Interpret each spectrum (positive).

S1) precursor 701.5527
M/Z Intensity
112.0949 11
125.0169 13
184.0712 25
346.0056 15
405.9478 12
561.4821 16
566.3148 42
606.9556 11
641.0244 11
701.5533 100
sphingomyelin; SM 34:2;O2; C39H77N2O6P; [M+H]+. Retention time: 9.5 min.
Assigned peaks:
- 184.0712 C5H15NO4P+
- 701.5533 C39H78N2O6P+ precursor

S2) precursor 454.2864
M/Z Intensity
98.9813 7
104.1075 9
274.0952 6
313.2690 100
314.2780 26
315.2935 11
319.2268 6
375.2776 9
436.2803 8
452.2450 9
Level 3: LPE 16:0 | C21H44NO7P | [M+H]+. Retention time: 9.6 min.
Assigned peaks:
- 319.2268 C20H31O3+
- 436.2803 C21H43NO6P+ (H2O lost)

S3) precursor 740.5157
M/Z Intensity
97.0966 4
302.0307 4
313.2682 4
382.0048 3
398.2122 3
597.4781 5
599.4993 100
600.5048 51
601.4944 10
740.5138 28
PE 36:4, C41H74NO8P, [M+H]+; phosphatidylethanolamine by its class-specific fragments. Retention time: 9.7 min.
Assigned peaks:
- 599.4993 C39H67O4+
- 600.5048 C35H71NO4P+
- 740.5138 C41H75NO8P+ precursor

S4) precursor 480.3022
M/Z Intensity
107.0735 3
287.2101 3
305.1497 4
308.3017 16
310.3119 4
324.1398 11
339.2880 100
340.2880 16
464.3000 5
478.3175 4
Lipid: LPE 18:1 (C23H46NO7P, [M+H]+). Retention time: 9.7 min.
Assigned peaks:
- 305.1497 C14H26O5P+
- 339.2880 C21H39O3+

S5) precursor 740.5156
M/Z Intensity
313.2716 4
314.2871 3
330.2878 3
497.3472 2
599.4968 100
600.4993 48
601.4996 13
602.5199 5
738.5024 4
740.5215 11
PE 36:4, C41H74NO8P, [M+H]+; phosphatidylethanolamine by its class-specific fragments. Retention time: 10.0 min.
Assigned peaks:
- 599.4968 C39H67O4+
- 740.5215 C41H75NO8P+ precursor

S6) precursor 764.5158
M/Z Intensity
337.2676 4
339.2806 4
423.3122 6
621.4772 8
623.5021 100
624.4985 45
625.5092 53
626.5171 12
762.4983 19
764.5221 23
[M+H]+ of PE 38:6, C43H74NO8P (rule-based lipid annotation). Retention time: 10.3 min.
Assigned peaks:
- 623.5021 C41H67O4+
- 764.5221 C43H75NO8P+ precursor

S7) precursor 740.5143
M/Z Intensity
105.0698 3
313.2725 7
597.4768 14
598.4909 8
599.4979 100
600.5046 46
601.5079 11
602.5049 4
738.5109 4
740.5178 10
Level 3: PE 36:4 | C41H74NO8P | [M+H]+. Retention time: 10.6 min.
Assigned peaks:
- 313.2725 C19H37O3+
- 598.4909 C35H69NO4P+
- 599.4979 C39H67O4+
- 600.5046 C35H71NO4P+

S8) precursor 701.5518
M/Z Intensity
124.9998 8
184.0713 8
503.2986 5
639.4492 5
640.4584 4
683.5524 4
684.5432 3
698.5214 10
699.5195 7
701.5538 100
Level 3: SM 34:2;O2 | C39H77N2O6P | [M+H]+. Retention time: 10.9 min.
Assigned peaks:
- 124.9998 C2H6O4P+
- 184.0713 C5H15NO4P+
- 701.5538 C39H78N2O6P+ precursor

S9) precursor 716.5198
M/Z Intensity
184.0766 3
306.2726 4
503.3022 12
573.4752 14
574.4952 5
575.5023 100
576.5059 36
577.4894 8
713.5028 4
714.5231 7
[M+H]+ of PE 34:2, C39H74NO8P (rule-based lipid annotation). Retention time: 11.0 min.
Assigned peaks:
- 574.4952 C33H69NO4P+
- 575.5023 C37H67O4+
- 577.4894 C33H70O5P+

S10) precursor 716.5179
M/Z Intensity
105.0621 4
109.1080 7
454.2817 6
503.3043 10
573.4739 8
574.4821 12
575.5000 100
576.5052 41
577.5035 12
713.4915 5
[M+H]+ of PE 34:2, C39H74NO8P (rule-based lipid annotation). Retention time: 11.0 min.
Assigned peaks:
- 574.4821 C36H64NO4+
- 575.5000 C37H67O4+

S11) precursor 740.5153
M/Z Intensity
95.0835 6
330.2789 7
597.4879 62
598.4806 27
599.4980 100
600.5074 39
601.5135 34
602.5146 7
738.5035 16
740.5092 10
PE 36:4, C41H74NO8P, [M+H]+; phosphatidylethanolamine by its class-specific fragments. Only the total of carbons and double bonds is known. Retention time: 11.1 min.
Assigned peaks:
- 330.2789 C22H36NO+
- 597.4879 C39H65O4+
- 599.4980 C39H67O4+
- 600.5074 C35H71NO4P+
- 601.5135 C39H69O4+
- 740.5092 C41H75NO8P+ precursor

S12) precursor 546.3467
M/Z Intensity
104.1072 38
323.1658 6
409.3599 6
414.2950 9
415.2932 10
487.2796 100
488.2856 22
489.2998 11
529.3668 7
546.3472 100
Lipid LPC 18:0 (C26H54NO7P, [M+Na]+); chains and positions are not fixed. Estimated probability 0.93. Retention time: 11.2 min.
Assigned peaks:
- 104.1072 C5H14NO+
- 487.2796 C23H45NaO7P+ (C3H9N lost)
- 546.3472 C26H54NNaO7P+ precursor

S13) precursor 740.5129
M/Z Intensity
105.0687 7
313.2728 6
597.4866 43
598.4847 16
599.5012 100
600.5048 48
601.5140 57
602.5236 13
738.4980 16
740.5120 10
PE 36:4, C41H74NO8P, [M+H]+; phosphatidylethanolamine by its class-specific fragments. Retention time: 11.3 min.
Assigned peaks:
- 105.0687 C8H9+
- 313.2728 C19H37O3+
- 597.4866 C39H65O4+
- 599.5012 C39H67O4+
- 601.5140 C39H69O4+
- 740.5120 C41H75NO8P+ precursor

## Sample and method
Species: Homo sapiens
MS platform: micrOTOF-Q II
Title: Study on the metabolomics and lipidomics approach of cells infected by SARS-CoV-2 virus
